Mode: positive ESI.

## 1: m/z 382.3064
(100.0759, 2)|(123.0417, 2)|(123.0804, 2)|(124.0871, 5) <C6H10N3+>|(137.0573, 3)|(140.0819, 100) <C6H10N3O+>|(141.0852, 4)|(304.2634, 4)|(322.2741, 30) <C20H36NO2+ (loss of CH4N2O)>|(323.2770, 5)|(346.2851, 4) <C21H36N3O+ (loss of 2 H2O)>|(364.2961, 22) <C21H38N3O2+ (loss of H2O)>|(365.2992, 4)|(382.3066, 38) <precursor>
Composition C21H40N3O3+; not identified further. Eluted at 393 s.

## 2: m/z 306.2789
(101.0598, 2)|(111.0803, 2) <C7H11O+ (loss of C13H25N)>|(112.0757, 7) <C6H10NO+ (loss of C14H26)>|(113.0597, 4)|(115.0755, 2)|(123.0805, 3) <C8H11O+ (loss of C12H25N)>|(136.1122, 1) <C9H14N+ (loss of C11H22O)>|(169.0860, 2)|(265.1049, 3)|(266.2285, 7)|(286.2533, 3)|(288.2688, 14) <C20H34N+ (loss of H2O)>|(289.2723, 2)|(306.2793, 100) <precursor>
Composition C20H36NO+; not identified further. Eluted at 418 s.

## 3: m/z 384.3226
(123.0417, 2)|(124.0871, 5) <C6H10N3+>|(128.0819, 4)|(140.0819, 100) <C6H10N3O+>|(141.0852, 3)|(156.0768, 3)|(255.1205, 2)|(278.2841, 4) <C19H36N+ (loss of C2H6N2O3)>|(324.2899, 37) <C20H38NO2+ (loss of CH4N2O)>|(325.2932, 5)|(348.3013, 5) <C21H38N3O+ (loss of 2 H2O)>|(366.3117, 26) <C21H40N3O2+ (loss of H2O)>|(367.3152, 4)|(384.3224, 48) <precursor>
Tentative composition C21H42N3O3+. Another ion of the same compound would help confirm this. Eluted at 419 s.

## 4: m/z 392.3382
(113.0597, 5)|(114.0550, 5)|(115.0755, 4)|(123.0805, 4) <C8H11O+>|(138.0663, 67) <C6H8N3O+>|(149.0233, 4)|(155.0928, 10) <C6H11N4O+>|(255.2796, 64) <C16H35N2+ (loss of C6H7N3O)>|(256.2830, 6)|(333.2903, 30) <C21H37N2O+ (loss of CH5N3)>|(334.2937, 5)|(375.3121, 29) <C22H39N4O+ (loss of NH3)>|(376.3149, 6)|(392.3385, 100) <precursor>
Composition C22H42N5O+; not identified further. Eluted at 427 s.

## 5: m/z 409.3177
(113.0596, 4)|(113.0710, 9) <C5H9N2O+>|(114.0550, 15) <C5H8NO2+>|(123.0804, 4)|(128.0819, 62) <C5H10N3O+>|(138.0663, 11) <C6H8N3O+>|(140.0818, 3)|(155.0928, 15) <C6H11N4O+>|(156.0770, 100) <C6H10N3O2+>|(157.0805, 3)|(173.1033, 7) <C6H13N4O2+>|(174.0875, 29) <C6H12N3O3+>|(253.2209, 5)|(409.3176, 78) <precursor>
C22H41N4O3+ fits the precursor and fragments; [M+H]+ of C22H40N4O3. Structure not assigned. Eluted at 427 s.

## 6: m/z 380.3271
(101.0596, 1)|(123.0806, 1)|(128.0818, 2)|(209.0784, 1)|(278.2844, 2)|(306.2791, 75) <C20H36NO+ (loss of C2H6N2O)>|(307.2825, 12)|(320.2946, 15) <C21H38NO+ (loss of CH4N2O)>|(321.2788, 1)|(321.2985, 2)|(348.3010, 21) <C21H38N3O+ (loss of CH4O)>|(349.3043, 3)|(362.3168, 4) <C22H40N3O+ (loss of H2O)>|(380.3273, 100) <precursor>
Likely formula C22H41N3O2 ([M+H]+, ion C22H42N3O2+). Eluted at 430 s.

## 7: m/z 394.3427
(101.0597, 1)|(111.0805, 1)|(113.0597, 1)|(115.0753, 1)|(123.0803, 1)|(316.3000, 1)|(334.3105, 39) <C22H40NO+ (loss of CH4N2O)>|(335.3137, 5)|(376.3321, 1)|(377.3279, 1)|(394.3429, 100) <precursor>
Tentative composition C23H44N3O2+. Eluted at 437 s.
Candidates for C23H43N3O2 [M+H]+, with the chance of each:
  CCCCCCCCC(CCCC(=CC(=O)O)CN=C(N)N)C1CCCCC1 (0.20)
  not listed (0.80)

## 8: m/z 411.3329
(113.0710, 11) <C5H9N2O+>|(114.0550, 13) <C5H8NO2+>|(123.0804, 5) <C8H11O+>|(128.0819, 51) <C5H10N3O+>|(129.0852, 2)|(138.0662, 18) <C6H8N3O+>|(155.0928, 12) <C6H11N4O+>|(156.0769, 100) <C6H10N3O2+>|(157.0802, 2)|(173.1035, 5) <C6H13N4O2+>|(174.0874, 23) <C6H12N3O3+>|(251.1254, 2)|(383.3389, 2)|(411.3332, 55) <precursor>
Tentative composition C22H43N4O3+. Eluted at 438 s.

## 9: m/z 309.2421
(109.0650, 4) <C7H9O+>|(109.1012, 5) <C8H13+>|(121.1012, 7) <C9H13+ (loss of C10H20O3)>|(123.0803, 9) <C8H11O+ (loss of C11H22O2)>|(149.1325, 4) <C11H17+ (loss of C8H16O3)>|(151.0966, 13)|(165.1272, 6) <C11H17O+ (loss of C8H16O2)>|(175.1480, 5) <C13H19+ (loss of C6H14O3)>|(235.1699, 4) <C15H23O2+ (loss of C4H10O)>|(268.3000, 5)|(269.2089, 5)|(291.2318, 39) <C19H31O2+ (loss of H2O)>|(292.2352, 6)|(309.2423, 100) <precursor>
Likely formula C19H32O3 ([M+H]+, ion C19H33O3+). Eluted at 439 s.

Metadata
Source: Pseudomonas sp. GV082
Mass spectrometer: Q Exactive
Material: culture supernatant
Method: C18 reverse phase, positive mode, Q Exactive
Extract: methanol-water (1:1)
Strain: Pseudomonas sp. GV082
Medium: R2A
Study: Populus trees 153 microbial isolates
Tags: Populus tree, Plant-microbiome
